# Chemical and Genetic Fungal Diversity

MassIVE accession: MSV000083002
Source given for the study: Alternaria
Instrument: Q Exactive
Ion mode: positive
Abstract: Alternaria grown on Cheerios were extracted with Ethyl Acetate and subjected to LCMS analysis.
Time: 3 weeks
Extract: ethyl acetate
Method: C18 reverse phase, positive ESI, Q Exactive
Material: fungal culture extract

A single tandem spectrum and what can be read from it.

Scan(spectrum_id=1, prec_mz=221.0803, charge="1+", rt_s=139, mzs=np.array([161.0592, 221.0798, 147.0436, 176.0698, 175.0748, 177.0541, 149.0593, 130.0648, 203.0688, 147.0800, 107.0852, 193.0851, 179.0694, 111.0437, 121.0644, 69.0334, 143.0699, 148.0751, 133.0644, 105.0696, 58.0653, 151.0749]), intensities=np.array([100, 77, 38, 37, 29, 26, 26, 14, 14, 14, 14, 14, 12, 10, 10, 8, 7, 7, 7, 6, 6, 6]), ann=["C10H9O2+", "precursor", "C9H7O2+", "", "C11H11O2+", "C10H9O3+", "C9H9O2+", "", "C12H11O3+", "C10H11O+", "C8H11+", "C11H13O3+", "C10H11O3+", "C6H7O2+", "C8H9O+", "C4H5O+", "", "", "C9H9O+", "C8H9+", "", "C9H11O2+"])
Result: Ion formula C12H13O4+; adduct and structure open. Estimated probability 1.00.
